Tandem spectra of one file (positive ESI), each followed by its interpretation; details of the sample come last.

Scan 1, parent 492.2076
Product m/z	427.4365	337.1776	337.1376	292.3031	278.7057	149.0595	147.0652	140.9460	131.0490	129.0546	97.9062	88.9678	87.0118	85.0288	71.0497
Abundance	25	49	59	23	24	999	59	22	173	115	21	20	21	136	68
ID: C21H34NO12+; most likely C21H30O12 as [M+NH4]+. No structure assigned. Confidence 0.97. Eluted at 197 s.
Fragment ions: 71.0497 C4H7O+ | 85.0288 C4H5O2+ | 129.0546 C6H9O3+ | 131.0490 C9H7O+ | 147.0652 C6H11O4+ | 149.0595 C9H9O2+

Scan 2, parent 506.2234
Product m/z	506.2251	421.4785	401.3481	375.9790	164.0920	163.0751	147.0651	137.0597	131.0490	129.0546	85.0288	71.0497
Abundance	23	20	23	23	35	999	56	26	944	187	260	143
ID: C22H36NO12+; most likely C22H32O12 as [M+NH4]+. No structure assigned. Confidence 0.99. Eluted at 209 s.
Ranked candidates for C22H32O12 [M+NH4]+: COc1cc(C=CCO)ccc1OC1OC(COC2OC(C)C(O)C(O)C2O)C(O)C(O)C1O 0.19 | not listed 0.81
Fragment ions: 71.0497 C4H7O+ | 85.0288 C4H5O2+ | 129.0546 C6H9O3+ | 131.0490 C9H7O+ | 147.0651 C6H11O4+ | 163.0751 C10H11O2+ | 506.2251 C22H36NO12+ precursor

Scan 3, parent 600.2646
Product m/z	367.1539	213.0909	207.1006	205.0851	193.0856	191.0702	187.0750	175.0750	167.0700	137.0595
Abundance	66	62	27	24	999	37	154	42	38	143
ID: C28H42NO13+; most likely C28H38O13 as [M+NH4]+. No structure assigned. Confidence 0.98. Eluted at 230 s.
Fragment ions: 137.0595 C8H9O2+ | 175.0750 C11H11O2+ | 187.0750 C12H11O2+ | 193.0856 C11H13O3+ | 213.0909 C14H13O2+

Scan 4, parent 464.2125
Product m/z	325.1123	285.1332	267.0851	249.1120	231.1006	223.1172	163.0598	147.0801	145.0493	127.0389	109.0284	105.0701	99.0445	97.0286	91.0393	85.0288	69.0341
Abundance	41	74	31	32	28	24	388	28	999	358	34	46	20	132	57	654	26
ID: C20H34NO11+; most likely C20H30O11 as [M+NH4]+. No structure assigned. Confidence 0.99. Eluted at 234 s.
Ranked candidates for C20H30O11 [M+NH4]+: OCC1OC(OCC2OC(OCCc3ccccc3)C(O)C(O)C2O)C(O)C(O)C1O 0.13 | Phenethyl sophoroside, OCC1OC(OC2C(OCCc3ccccc3)OC(CO)C(O)C2O)C(O)C(O)C1O 0.07 | not listed 0.80
Fragment ions: 85.0288 C4H5O2+ | 91.0393 C3H7O3+ | 97.0286 C5H5O2+ | 105.0701 C8H9+ | 127.0389 C6H7O3+ | 145.0493 C6H9O4+ | 163.0598 C6H11O5+ | 285.1332 C14H21O6+ | 325.1123 C12H21O10+

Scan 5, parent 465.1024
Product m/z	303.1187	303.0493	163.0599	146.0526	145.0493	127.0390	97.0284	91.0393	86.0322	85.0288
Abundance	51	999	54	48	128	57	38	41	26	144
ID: C21H20O12, seen as [M+H]+. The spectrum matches Hyperoside, O=c1c(OC2OC(CO)C(O)C(O)C2O)c(-c2ccc(O)c(O)c2)oc2cc(O)cc(O)c12 (MSI level 2). Alternative with the same formula: Isoquercitroside (O=c1c(OC2OC(C(O)CO)C(O)C2O)c(-c2ccc(O)c(O)c2)oc2cc(O)cc(O)c12). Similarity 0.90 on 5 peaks. Eluted at 236 s.
Fragment ions: 85.0288 C4H5O2+ | 91.0393 C3H7O3+ | 97.0284 C5H5O2+ | 127.0390 C6H7O3+ | 145.0493 C6H9O4+ | 303.0493 C15H11O7+

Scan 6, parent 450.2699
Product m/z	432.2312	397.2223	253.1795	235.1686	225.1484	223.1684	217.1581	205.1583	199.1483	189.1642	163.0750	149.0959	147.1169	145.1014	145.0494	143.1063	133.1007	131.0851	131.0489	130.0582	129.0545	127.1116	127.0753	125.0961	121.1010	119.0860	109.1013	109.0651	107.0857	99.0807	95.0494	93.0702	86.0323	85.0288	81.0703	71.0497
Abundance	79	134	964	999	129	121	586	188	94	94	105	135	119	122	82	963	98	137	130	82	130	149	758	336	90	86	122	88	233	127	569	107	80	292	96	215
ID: C21H40NO9+; most likely C21H36O9 as [M+NH4]+. No structure assigned. Confidence 0.93. Eluted at 256 s.
Fragment ions: 71.0497 C4H7O+ | 81.0703 C6H9+ | 85.0288 C4H5O2+ | 93.0702 C7H9+ | 95.0494 C6H7O+ | 99.0807 C6H11O+ | 107.0857 C8H11+ | 109.0651 C7H9O+ | 109.1013 C8H13+ | 119.0860 C9H11+ | 121.1010 C9H13+ | 125.0961 C8H13O+ | 127.0753 C7H11O2+ | 127.1116 C8H15O+ | 129.0545 C6H9O3+ | 131.0489 C9H7O+ | 131.0851 C10H11+ | 133.1007 C10H13+ | 143.1063 C8H15O2+ | 145.0494 C6H9O4+ | 145.1014 C11H13+ | 147.1169 C11H15+ | 149.0959 C10H13O+ | 163.0750 C10H11O2+ | 189.1642 C14H21+ | 199.1483 C15H19+ | 205.1583 C14H21O+ | 217.1581 C15H21O+ | 223.1684 C14H23O2+ | 225.1484 C13H21O3+ | 235.1686 C15H23O2+ | 253.1795 C15H25O3+ | 397.2223 C21H33O7+

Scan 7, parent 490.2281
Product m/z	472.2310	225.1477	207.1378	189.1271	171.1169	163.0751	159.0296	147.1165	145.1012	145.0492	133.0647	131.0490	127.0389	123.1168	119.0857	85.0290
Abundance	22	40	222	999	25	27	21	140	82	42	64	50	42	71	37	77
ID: C22H36NO11+; most likely C22H32O11 as [M+NH4]+. No structure assigned. Confidence 0.97. Eluted at 261 s.
Fragment ions: 85.0290 C4H5O2+ | 123.1168 C9H15+ | 127.0389 C6H7O3+ | 131.0490 C9H7O+ | 133.0647 C9H9O+ | 145.0492 C6H9O4+ | 145.1012 C11H13+ | 147.1165 C11H15+ | 189.1271 C13H17O+ | 207.1378 C13H19O2+

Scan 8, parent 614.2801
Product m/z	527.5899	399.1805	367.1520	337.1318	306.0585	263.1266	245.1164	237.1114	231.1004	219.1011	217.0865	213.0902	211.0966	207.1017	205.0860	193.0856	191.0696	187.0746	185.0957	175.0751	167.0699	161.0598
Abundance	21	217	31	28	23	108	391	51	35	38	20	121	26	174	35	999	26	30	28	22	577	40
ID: C29H44NO13+; most likely C29H40O13 as [M+NH4]+. No structure assigned. Confidence 0.98. Eluted at 265 s.
Fragment ions: 161.0598 C10H9O2+ | 167.0699 C9H11O3+ | 193.0856 C11H13O3+ | 207.1017 C12H15O3+ | 213.0902 C14H13O2+ | 237.1114 C13H17O4+ | 245.1164 C15H17O3+

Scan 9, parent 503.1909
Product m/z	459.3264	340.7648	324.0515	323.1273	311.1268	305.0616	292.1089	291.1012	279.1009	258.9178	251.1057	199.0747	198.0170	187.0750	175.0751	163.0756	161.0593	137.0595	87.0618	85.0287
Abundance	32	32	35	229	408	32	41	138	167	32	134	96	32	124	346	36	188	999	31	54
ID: Composition C26H31O10+; not identified further. Confidence 1.00. Eluted at 266 s.
Fragment ions: 85.0287 C4H5O2+ | 137.0595 C8H9O2+ | 161.0593 C10H9O2+ | 175.0751 C11H11O2+ | 187.0750 C12H11O2+ | 199.0747 C13H11O2+ | 251.1057 C17H15O2+ | 279.1009 C18H15O3+ | 291.1012 C19H15O3+ | 311.1268 C19H19O4+ | 323.1273 C20H19O4+

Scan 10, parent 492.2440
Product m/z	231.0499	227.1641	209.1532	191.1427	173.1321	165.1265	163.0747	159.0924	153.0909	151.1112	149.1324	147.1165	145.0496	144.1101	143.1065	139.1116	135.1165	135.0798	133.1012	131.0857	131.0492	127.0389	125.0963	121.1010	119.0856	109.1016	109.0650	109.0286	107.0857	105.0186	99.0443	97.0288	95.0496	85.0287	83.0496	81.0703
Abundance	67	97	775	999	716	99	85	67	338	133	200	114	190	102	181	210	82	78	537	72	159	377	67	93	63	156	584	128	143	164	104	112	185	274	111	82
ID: C22H38NO11+; most likely C22H34O11 as [M+NH4]+. No structure assigned. Confidence 0.98. Eluted at 269 s.
Fragment ions: 81.0703 C6H9+ | 83.0496 C5H7O+ | 85.0287 C4H5O2+ | 95.0496 C6H7O+ | 97.0288 C5H5O2+ | 99.0443 C5H7O2+ | 105.0186 C3H5O4+ | 107.0857 C8H11+ | 109.0286 C6H5O2+ | 109.0650 C7H9O+ | 109.1016 C8H13+ | 119.0856 C9H11+ | 121.1010 C9H13+ | 125.0963 C8H13O+ | 127.0389 C6H7O3+ | 131.0492 C9H7O+ | 131.0857 C10H11+ | 133.1012 C10H13+ | 135.0798 C9H11O+ | 135.1165 C10H15+ | 139.1116 C9H15O+ | 143.1065 C8H15O2+ | 145.0496 C6H9O4+ | 147.1165 C11H15+ | 149.1324 C11H17+ | 151.1112 C10H15O+ | 153.0909 C9H13O2+ | 163.0747 C10H11O2+ | 165.1265 C11H17O+ | 173.1321 C13H17+ | 191.1427 C13H19O+ | 209.1532 C13H21O2+ | 227.1641 C13H23O3+ | 231.0499 C9H11O7+

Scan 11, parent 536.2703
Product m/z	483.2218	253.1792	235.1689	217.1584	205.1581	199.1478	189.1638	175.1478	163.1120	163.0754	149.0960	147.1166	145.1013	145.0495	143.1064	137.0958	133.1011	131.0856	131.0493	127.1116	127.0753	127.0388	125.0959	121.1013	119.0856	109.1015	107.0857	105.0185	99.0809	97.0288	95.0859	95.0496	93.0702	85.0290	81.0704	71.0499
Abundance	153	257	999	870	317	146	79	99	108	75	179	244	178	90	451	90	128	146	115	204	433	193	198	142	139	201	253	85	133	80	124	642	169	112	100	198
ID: C24H42NO12+; most likely C24H38O12 as [M+NH4]+. No structure assigned. Confidence 0.97. Eluted at 275 s.
Fragment ions: 71.0499 C4H7O+ | 81.0704 C6H9+ | 85.0290 C4H5O2+ | 93.0702 C7H9+ | 95.0496 C6H7O+ | 95.0859 C7H11+ | 97.0288 C5H5O2+ | 99.0809 C6H11O+ | 105.0185 C3H5O4+ | 107.0857 C8H11+ | 109.1015 C8H13+ | 119.0856 C9H11+ | 121.1013 C9H13+ | 125.0959 C8H13O+ | 127.0388 C6H7O3+ | 127.0753 C7H11O2+ | 127.1116 C8H15O+ | 131.0493 C9H7O+ | 131.0856 C10H11+ | 133.1011 C10H13+ | 137.0958 C9H13O+ | 143.1064 C8H15O2+ | 145.0495 C6H9O4+ | 145.1013 C11H13+ | 147.1166 C11H15+ | 149.0960 C10H13O+ | 163.0754 C10H11O2+ | 163.1120 C11H15O+ | 175.1478 C13H19+ | 189.1638 C14H21+ | 199.1478 C15H19+ | 205.1581 C14H21O+ | 217.1584 C15H21O+ | 235.1689 C15H23O2+ | 253.1792 C15H25O3+ | 483.2218 C24H35O10+

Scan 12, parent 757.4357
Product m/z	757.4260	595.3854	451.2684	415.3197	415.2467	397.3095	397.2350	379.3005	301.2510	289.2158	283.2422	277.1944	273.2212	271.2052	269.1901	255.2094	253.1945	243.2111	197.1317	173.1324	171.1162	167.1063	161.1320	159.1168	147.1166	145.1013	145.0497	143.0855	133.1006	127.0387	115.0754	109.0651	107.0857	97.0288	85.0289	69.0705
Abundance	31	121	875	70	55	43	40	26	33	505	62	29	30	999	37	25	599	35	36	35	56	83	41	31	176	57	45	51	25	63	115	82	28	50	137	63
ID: C39H65O14+; most likely C39H64O14 as [M+H]+. No structure assigned. Class: Steroids and steroid derivatives. Confidence 0.96. Eluted at 277 s.
Fragment ions: 69.0705 C5H9+ | 85.0289 C4H5O2+ | 97.0288 C5H5O2+ | 109.0651 C7H9O+ | 115.0754 C6H11O2+ | 127.0387 C6H7O3+ | 143.0855 C11H11+ | 145.0497 C6H9O4+ | 145.1013 C11H13+ | 147.1166 C11H15+ | 161.1320 C12H17+ | 167.1063 C10H15O2+ | 171.1162 C13H15+ | 253.1945 C19H25+ | 271.2052 C19H27O+ | 283.2422 C21H31+ | 289.2158 C19H29O2+ | 397.3095 C27H41O2+ | 415.2467 C25H35O5+ | 415.3197 C27H43O3+ | 451.2684 C25H39O7+ | 595.3854 C33H55O9+

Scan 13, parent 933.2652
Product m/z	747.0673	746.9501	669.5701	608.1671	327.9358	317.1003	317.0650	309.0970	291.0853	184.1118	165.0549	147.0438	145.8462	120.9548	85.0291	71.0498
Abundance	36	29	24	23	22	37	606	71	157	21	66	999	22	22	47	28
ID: Composition C43H49O23+; not identified further. Class: Flavonoids. Confidence 0.99. Eluted at 282 s.
Fragment ions: 85.0291 C4H5O2+ | 147.0438 C9H7O2+ | 165.0549 C9H9O3+ | 291.0853 C15H15O6+ | 309.0970 C15H17O7+ | 317.0650 C16H13O7+

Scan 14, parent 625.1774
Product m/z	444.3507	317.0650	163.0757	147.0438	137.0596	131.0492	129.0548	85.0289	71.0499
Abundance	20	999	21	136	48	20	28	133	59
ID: Composition C28H33O16+; not identified further. Confidence 1.00. Eluted at 283 s.
Fragment ions: 71.0499 C4H7O+ | 85.0289 C4H5O2+ | 137.0596 C8H9O2+ | 147.0438 C9H7O2+ | 317.0650 C16H13O7+

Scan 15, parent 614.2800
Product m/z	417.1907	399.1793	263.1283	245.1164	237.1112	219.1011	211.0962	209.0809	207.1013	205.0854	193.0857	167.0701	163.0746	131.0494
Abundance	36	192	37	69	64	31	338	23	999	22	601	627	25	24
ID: C29H44NO13+; most likely C29H40O13 as [M+NH4]+. No structure assigned. Confidence 0.99. Eluted at 290 s.
Fragment ions: 167.0701 C9H11O3+ | 193.0857 C11H13O3+ | 207.1013 C12H15O3+ | 211.0962 C11H15O4+ | 237.1112 C13H17O4+ | 245.1164 C15H17O3+

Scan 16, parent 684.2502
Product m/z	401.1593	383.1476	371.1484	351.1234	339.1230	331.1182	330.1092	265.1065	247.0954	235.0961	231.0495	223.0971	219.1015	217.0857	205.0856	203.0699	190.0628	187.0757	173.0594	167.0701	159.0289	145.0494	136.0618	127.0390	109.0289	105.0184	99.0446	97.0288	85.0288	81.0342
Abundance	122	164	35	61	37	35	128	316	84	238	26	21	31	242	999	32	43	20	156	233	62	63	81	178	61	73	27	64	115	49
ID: C31H42NO16+; most likely C31H38O16 as [M+NH4]+. No structure assigned. Confidence 0.99. Eluted at 294 s.
Ranked candidates for C31H38O16 [M+NH4]+: COc1cc(C2OCC3C(c4cc(OC)c(OC5OC(COC(=O)CC(=O)O)C(O)C(O)C5O)c(OC)c4)OCC23)cc(OC)c1O (in silico) 0.22 | not listed 0.78
Fragment ions: 81.0342 C5H5O+ | 85.0288 C4H5O2+ | 97.0288 C5H5O2+ | 105.0184 C3H5O4+ | 109.0289 C6H5O2+ | 127.0390 C6H7O3+ | 145.0494 C6H9O4+ | 159.0289 C6H7O5+ | 167.0701 C9H11O3+ | 173.0594 C11H9O2+ | 205.0856 C12H13O3+ | 217.0857 C13H13O3+ | 235.0961 C13H15O4+ | 265.1065 C14H17O5+ | 330.1092 C18H18O6+• | 351.1234 C21H19O5+ | 383.1476 C22H23O6+ | 401.1593 C22H25O7+

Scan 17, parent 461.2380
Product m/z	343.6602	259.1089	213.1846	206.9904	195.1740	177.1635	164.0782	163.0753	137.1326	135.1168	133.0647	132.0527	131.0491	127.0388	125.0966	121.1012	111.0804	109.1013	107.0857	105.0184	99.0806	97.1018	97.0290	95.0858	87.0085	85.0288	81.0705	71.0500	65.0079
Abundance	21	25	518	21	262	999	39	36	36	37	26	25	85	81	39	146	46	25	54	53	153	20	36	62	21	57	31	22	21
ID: Composition C22H37O10+; not identified further. Confidence 1.00. Eluted at 299 s.
Fragment ions: 85.0288 C4H5O2+ | 95.0858 C7H11+ | 99.0806 C6H11O+ | 105.0184 C3H5O4+ | 107.0857 C8H11+ | 111.0804 C7H11O+ | 121.1012 C9H13+ | 127.0388 C6H7O3+ | 131.0491 C9H7O+ | 177.1635 C13H21+ | 195.1740 C13H23O+ | 213.1846 C13H25O2+

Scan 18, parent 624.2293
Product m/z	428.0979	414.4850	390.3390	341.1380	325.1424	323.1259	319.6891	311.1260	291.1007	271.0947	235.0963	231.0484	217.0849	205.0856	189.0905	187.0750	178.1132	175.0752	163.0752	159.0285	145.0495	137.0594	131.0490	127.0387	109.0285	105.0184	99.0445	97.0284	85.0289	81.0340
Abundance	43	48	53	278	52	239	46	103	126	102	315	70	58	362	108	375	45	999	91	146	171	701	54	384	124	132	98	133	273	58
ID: C29H38NO14+; most likely C29H34O14 as [M+NH4]+. No structure assigned. Class: Lignan glycosides. Confidence 1.00. Eluted at 301 s.
Ranked candidates for C29H34O14 [M+NH4]+: COc1cc(C2OCC3C(c4ccc(OC5OC(COC(=O)CC(=O)O)C(O)C(O)C5O)c(OC)c4)OCC23)ccc1O (in silico) 0.15 | not listed 0.85
Fragment ions: 81.0340 C5H5O+ | 85.0289 C4H5O2+ | 97.0284 C5H5O2+ | 99.0445 C5H7O2+ | 105.0184 C3H5O4+ | 109.0285 C6H5O2+ | 127.0387 C6H7O3+ | 131.0490 C9H7O+ | 137.0594 C8H9O2+ | 145.0495 C6H9O4+ | 159.0285 C6H7O5+ | 163.0752 C10H11O2+ | 175.0752 C11H11O2+ | 187.0750 C12H11O2+ | 189.0905 C12H13O2+ | 205.0856 C12H13O3+ | 217.0849 C13H13O3+ | 235.0963 C13H15O4+ | 291.1007 C19H15O3+ | 325.1424 C20H21O4+ | 341.1380 C20H21O5+

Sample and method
Species: Alpinia officinarum
Acquired on: Orbitrap Fusion
This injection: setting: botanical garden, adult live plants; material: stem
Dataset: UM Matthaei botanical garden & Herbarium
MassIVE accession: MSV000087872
